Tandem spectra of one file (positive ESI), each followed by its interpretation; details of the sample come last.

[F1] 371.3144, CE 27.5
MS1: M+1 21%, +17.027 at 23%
57.070: 175 "C4H9+"; 71.086: 242 "C5H11+"; 101.060: 285 "C5H9O2+"; 111.044: 350 "C6H7O2+"; 129.054: 999 "C6H9O3+"; 147.065: 894 "C6H11O4+".
Interpretation: C22H42O4, seen as [M+H]+. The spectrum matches Di(2-ethylhexyl) adipate, C(CCC(=O)OCC(CC)CCCC)CC(=O)OCC(CC)CCCC (MSI level 2). Regioisomers cannot be ruled out by MS2. (Lipids and lipid-like molecules / Fatty Acyls). Eluted at 307 s.

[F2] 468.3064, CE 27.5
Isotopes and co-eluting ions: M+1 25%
71.086: 52 "C5H11+"; 86.096: 61 "C5H12N+"; 89.060: 187 "C4H9O2+"; 104.107: 719 "C5H14NO+"; 133.086: 142 "C6H13O3+"; 177.112: 54 "C8H17O4+"; 184.073: 999; 285.243: 55 "C17H33O3+"; 450.298: 54 "C22H45NO6P+ (H2O lost)"; 468.305: 85 "C22H47NO7P+ precursor".
Interpretation: Fragments are those of a lysophosphatidylcholine. Mass fits LPC 14:0, C22H46NO7P, as [M+H]+. Branching and the place of the chain on the backbone are not determined. Eluted at 322 s.

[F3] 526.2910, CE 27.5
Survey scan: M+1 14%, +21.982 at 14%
67.054: 147 "C5H7+"; 79.054: 112 "C6H7+"; 81.070: 137 "C6H9+"; 89.060: 43; 91.054: 120 "C7H7+"; 93.070: 169 "C7H9+"; 95.085: 99 "C7H11+"; 105.070: 68 "C8H9+"; 107.085: 92 "C8H11+"; 117.070: 53 "C9H9+"; 119.085: 111 "C9H11+"; 121.101: 62 "C9H13+"; 131.085: 101 "C10H11+"; 133.101: 81 "C10H13+"; 145.101: 61 "C11H13+"; 337.272: 61 "C21H37O3+"; 385.273: 999 "C25H37O3+".
Interpretation: Lipid: LPE 22:6 (C27H44NO7P, [M+H]+). The chain is known only by its carbons and double bonds. Eluted at 309 s.

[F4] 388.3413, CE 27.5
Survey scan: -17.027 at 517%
57.070: 129 "C4H9+"; 71.086: 214 "C5H11+"; 101.060: 147 "C5H9O2+"; 111.044: 208 "C6H7O2+"; 129.054: 927 "C6H9O3+"; 147.065: 999 "C6H11O4+".
Interpretation: The ion is C22H46NO4+. Class: Fatty Acyls. Eluted at 318 s.

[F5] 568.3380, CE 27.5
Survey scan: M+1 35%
86.096: 58 "C5H12N+"; 104.107: 153 "C5H14NO+"; 184.073: 999.
Interpretation: Fragments are those of a lysophosphatidylcholine. Mass fits LPC 22:6, C30H50NO7P, as [M+H]+. The chain is known only by its carbons and double bonds. Eluted at 327 s.

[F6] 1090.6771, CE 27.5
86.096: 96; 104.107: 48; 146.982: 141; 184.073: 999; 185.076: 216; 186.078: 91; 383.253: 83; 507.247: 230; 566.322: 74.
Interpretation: No annotation. Eluted at 314 s.

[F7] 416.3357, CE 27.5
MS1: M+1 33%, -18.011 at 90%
60.081: 147 "C3H10N+"; 85.028: 950 "C4H5O2+"; 103.039: 58 "C4H7O3+"; 119.086: 57 "C9H11+"; 144.102: 45 "C7H14NO2+"; 145.049: 186 "C6H9O4+"; 339.253: 48 "C20H35O4+ (C3H11NO lost)"; 416.336: 999 "C23H46NO5+ precursor".
Interpretation: Level 3: CAR 16:0;O | C23H45NO5 | [M+H]+. Eluted at 328 s.

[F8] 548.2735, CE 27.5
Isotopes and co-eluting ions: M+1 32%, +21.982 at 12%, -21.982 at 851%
67.054: 67 "C5H7+"; 81.070: 58 "C6H9+"; 89.060: 108; 93.070: 80 "C7H9+"; 95.085: 60 "C7H11+"; 120.966: 971; 133.101: 59 "C10H13+"; 145.998: 70 "C2H6NNaO3P+"; 164.008: 972 "C2H8NNaO4P+"; 184.073: 184; 185.077: 83; 186.078: 129; 195.003: 62 "C3H9NaO6P+"; 385.273: 907 "C25H37O3+"; 407.255: 999 "C25H36NaO3+"; 425.265: 64; 505.232: 759 "C25H39NaO7P+ (C2H5N lost)"; 548.275: 74 "C27H44NNaO7P+ precursor".
Interpretation: The ion is C27H44NNaO7P+. Class: Glycerophospholipids. Eluted at 310 s.

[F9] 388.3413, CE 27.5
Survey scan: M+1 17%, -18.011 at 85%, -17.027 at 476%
57.070: 120 "C4H9+"; 71.086: 203 "C5H11+"; 101.060: 162 "C5H9O2+"; 111.044: 208 "C6H7O2+"; 129.054: 976 "C6H9O3+"; 147.065: 999 "C6H11O4+".
Interpretation: The ion is C22H46NO4+. Class: Fatty Acyls. Eluted at 329 s.

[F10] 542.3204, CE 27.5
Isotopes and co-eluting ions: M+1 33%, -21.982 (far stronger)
86.096: 240 "C5H12N+"; 146.981: 999 "C2H5NaO4P+"; 337.273: 391 "C21H37O3+"; 359.255: 69 "C21H36NaO3+"; 483.247: 420 "C23H41NaO7P+ (C3H9N lost)"; 542.320: 77 "C26H50NNaO7P+ precursor".
Interpretation: The ion is C26H50NNaO7P+. Class: Glycerophospholipids. Eluted at 319 s.

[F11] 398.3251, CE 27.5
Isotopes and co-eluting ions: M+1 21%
60.081: 130 "C3H10N+"; 85.028: 999 "C4H5O2+"; 237.221: 44 "C16H29O+"; 339.252: 76 "C20H35O4+ (C3H9N lost)"; 398.326: 660 "C23H44NO4+ precursor".
Interpretation: [M+H]+ of CAR 16:1, C23H43NO4 (rule-based lipid annotation). Eluted at 317 s.

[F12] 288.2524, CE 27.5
70.065: 57 "C4H8N+"; 88.076: 534 "C4H10NO+"; 106.086: 999 "C4H12NO2+"; 227.200: 234 "C14H27O2+ (C2H7NO lost)"; 288.253: 181 "C16H34NO3+ precursor".
Interpretation: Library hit: Lauryl diethanolamide; C16H33NO3; [M+H]+; CCCCCCCCCCCC(=O)N(CCO)CCO. Chain, branch and double-bond positions are not determined. Compound class: Fatty Acyls. Eluted at 308 s.

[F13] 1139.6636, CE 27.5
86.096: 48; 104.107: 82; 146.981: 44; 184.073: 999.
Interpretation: Not annotated. Eluted at 318 s.

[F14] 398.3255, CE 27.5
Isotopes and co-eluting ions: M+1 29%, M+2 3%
60.081: 147 "C3H10N+"; 85.028: 999 "C4H5O2+"; 339.252: 61 "C20H35O4+ (C3H9N lost)"; 398.326: 621 "C23H44NO4+ precursor".
Interpretation: Fragments are those of a acylcarnitine. Mass fits CAR 16:1, C23H43NO4, as [M+H]+. The chain is known only by its carbons and double bonds. Eluted at 296 s.

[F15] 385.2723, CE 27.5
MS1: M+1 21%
57.034: 255 "C3H5O+"; 67.054: 999 "C5H7+"; 79.054: 888 "C6H7+"; 81.070: 748 "C6H9+"; 91.054: 740 "C7H7+"; 93.070: 834 "C7H9+"; 95.085: 570 "C7H11+"; 105.070: 511 "C8H9+"; 107.086: 451 "C8H11+"; 109.101: 256 "C8H13+"; 117.070: 255 "C9H9+"; 119.085: 498 "C9H11+"; 121.101: 300 "C9H13+"; 129.070: 203 "C10H9+"; 131.086: 467 "C10H11+"; 133.100: 376 "C10H13+"; 145.101: 244 "C11H13+"; 385.275: 534 "C25H37O3+ precursor".
Interpretation: The ion is C25H37O3+. Eluted at 323 s.

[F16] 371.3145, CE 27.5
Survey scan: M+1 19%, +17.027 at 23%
57.070: 154 "C4H9+"; 71.086: 250 "C5H11+"; 101.060: 287 "C5H9O2+"; 111.044: 364 "C6H7O2+"; 129.054: 999 "C6H9O3+"; 147.065: 858 "C6H11O4+".
Interpretation: Neutral formula C22H42O4 ([M+H]+); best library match Di(2-ethylhexyl) adipate, SMILES CCCCC(CC)COC(=O)CCCCC(=O)OCC(CC)CCCC. Stereochemistry is not determined. Belongs to Fatty Acyls. Eluted at 319 s.

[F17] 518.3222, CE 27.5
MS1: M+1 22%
86.096: 59 "C5H12N+"; 104.107: 632 "C5H14NO+"; 184.073: 999; 500.315: 48 "C26H47NO6P+ (H2O lost)"; 518.323: 77 "C26H49NO7P+ precursor".
Interpretation: [M+H]+ of LPC 18:3, C26H48NO7P (rule-based lipid annotation). Eluted at 310 s.

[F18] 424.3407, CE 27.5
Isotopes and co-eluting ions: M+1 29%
60.081: 196 "C3H10N+"; 69.070: 89 "C5H9+"; 83.086: 64 "C6H11+"; 85.028: 999 "C4H5O2+"; 89.060: 68; 97.101: 55 "C7H13+"; 133.086: 58; 144.102: 43 "C7H14NO2+"; 424.341: 710 "C25H46NO4+ precursor".
Interpretation: The ion is C25H46NO4+. Class: Fatty Acyls. Eluted at 327 s.

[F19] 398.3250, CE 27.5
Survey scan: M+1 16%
60.081: 150 "C3H10N+"; 85.028: 999 "C4H5O2+"; 339.253: 79 "C20H35O4+ (C3H9N lost)"; 398.326: 627 "C23H44NO4+ precursor".
Interpretation: Lipid: CAR 16:1 (C23H43NO4, [M+H]+). Double-bond position and branching are not determined. Eluted at 329 s.

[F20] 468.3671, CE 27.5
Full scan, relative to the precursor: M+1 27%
52.041: 40; 60.081: 174 "C3H10N+"; 81.070: 64 "C6H9+"; 85.028: 910 "C4H5O2+"; 89.059: 50; 95.085: 70 "C7H11+"; 104.107: 100 "C5H14NO+"; 109.101: 50 "C8H13+"; 144.102: 45 "C7H14NO2+"; 145.049: 160 "C6H9O4+"; 184.073: 165; 468.367: 999 "C27H50NO5+ precursor".
Interpretation: acylcarnitine; CAR 20:2;O; C27H49NO5; [M+H]+. Only the carbons, unsaturation and extra oxygens of the chain are known. Eluted at 329 s.

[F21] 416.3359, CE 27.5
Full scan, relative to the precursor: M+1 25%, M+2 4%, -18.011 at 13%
60.081: 152 "C3H10N+"; 85.028: 954 "C4H5O2+"; 103.039: 51 "C4H7O3+"; 145.049: 190 "C6H9O4+"; 339.252: 52 "C20H35O4+ (C3H11NO lost)"; 416.336: 999 "C23H46NO5+ precursor".
Interpretation: acylcarnitine; CAR 16:0;O; C23H45NO5; [M+H]+. The places of the oxygens and of any double bond are not determined. Eluted at 296 s.

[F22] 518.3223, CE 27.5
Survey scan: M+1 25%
86.096: 74 "C5H12N+"; 104.107: 683 "C5H14NO+"; 184.073: 999; 500.313: 63 "C26H47NO6P+ (H2O lost)"; 518.323: 78 "C26H49NO7P+ precursor".
Interpretation: LPC 18:3, C26H48NO7P, [M+H]+; lysophosphatidylcholine by its class-specific fragments. Double-bond position and branching are not determined. Eluted at 299 s.

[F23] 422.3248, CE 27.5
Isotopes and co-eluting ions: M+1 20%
60.081: 311 "C3H10N+"; 69.070: 99 "C5H9+"; 81.070: 45 "C6H9+"; 85.028: 999 "C4H5O2+"; 95.085: 55 "C7H11+"; 135.117: 44 "C10H15+"; 422.326: 940 "C25H44NO4+ precursor".
Interpretation: The ion is C25H44NO4+. Class: Fatty Acyls. Eluted at 297 s.

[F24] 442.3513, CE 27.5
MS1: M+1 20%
60.081: 128 "C3H10N+"; 85.028: 866 "C4H5O2+"; 145.049: 164 "C6H9O4+"; 442.351: 999 "C25H48NO5+ precursor".
Interpretation: Fragments are those of a acylcarnitine. Mass fits CAR 18:1;O, C25H47NO5, as [M+H]+. Eluted at 309 s.

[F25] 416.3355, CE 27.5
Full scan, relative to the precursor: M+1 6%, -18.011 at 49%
60.081: 153 "C3H10N+"; 85.028: 938 "C4H5O2+"; 103.039: 41 "C4H7O3+"; 145.049: 164 "C6H9O4+"; 339.252: 52 "C20H35O4+ (C3H11NO lost)"; 416.336: 999 "C23H46NO5+ precursor".
Interpretation: CAR 16:0;O, C23H45NO5, [M+H]+; acylcarnitine by its class-specific fragments. Eluted at 317 s.

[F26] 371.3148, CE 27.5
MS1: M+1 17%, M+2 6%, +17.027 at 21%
57.070: 176 "C4H9+"; 71.086: 247 "C5H11+"; 101.060: 295 "C5H9O2+"; 111.044: 354 "C6H7O2+"; 129.054: 999 "C6H9O3+"; 147.065: 937 "C6H11O4+"; 268.263: 255.
Interpretation: Di(2-ethylhexyl) adipate, C22H42O4, [M+H]+, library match (level 2). SMILES C(CC)(CCCC)COC(=O)CCCCC(=O)OCC(CC)CCCC. Compound class: Lipids and lipid-like molecules > Fatty Acyls. Eluted at 296 s.

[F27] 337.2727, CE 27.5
55.055: 102 "C4H7+"; 57.034: 119 "C3H5O+"; 57.070: 88 "C4H9+"; 67.054: 406 "C5H7+"; 69.070: 347 "C5H9+"; 81.070: 461 "C6H9+"; 83.086: 281 "C6H11+"; 93.070: 200 "C7H9+"; 95.085: 515 "C7H11+"; 97.101: 115 "C7H13+"; 107.085: 101 "C8H11+"; 109.101: 243 "C8H13+"; 119.085: 106 "C9H11+"; 121.101: 91 "C9H13+"; 123.117: 225 "C9H15+"; 147.116: 94 "C11H15+"; 204.031: 85; 337.274: 999 "C21H37O3+ precursor".
Interpretation: [M+H-H2O]+ of MG 18:2, C21H38O4. Eluted at 304 s.

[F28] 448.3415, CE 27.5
60.081: 297 "C3H10N+"; 67.054: 86 "C5H7+"; 69.070: 58 "C5H9+"; 79.054: 47 "C6H7+"; 81.070: 157 "C6H9+"; 85.028: 931 "C4H5O2+"; 93.070: 121 "C7H9+"; 95.085: 181 "C7H11+"; 107.085: 66 "C8H11+"; 109.101: 69 "C8H13+"; 119.085: 50 "C9H11+"; 121.101: 94 "C9H13+"; 133.101: 54 "C10H13+"; 135.116: 47 "C10H15+"; 144.102: 102 "C7H14NO2+"; 147.116: 46 "C11H15+"; 157.049: 57 "C7H9O4+"; 448.341: 999 "C27H46NO4+ precursor".
Interpretation: C27H45NO4, seen as [M+H]+: CAR 20:4. The chain is known only by its carbons and double bonds. (acylcarnitine). Eluted at 308 s.

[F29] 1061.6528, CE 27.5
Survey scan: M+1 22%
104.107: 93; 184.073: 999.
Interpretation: Unassigned. Eluted at 300 s.

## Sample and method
Acquired on: Thermo Q Exactive Orbitrap
Method: positive mode
Run type: pooled QC
This injection: material: Heart; genotype: WT; chromatography: Reversed phase; Imtakt Cadenza CD-C18 (150 x 2.1mm, 3um); treatment: Control Diet
Project: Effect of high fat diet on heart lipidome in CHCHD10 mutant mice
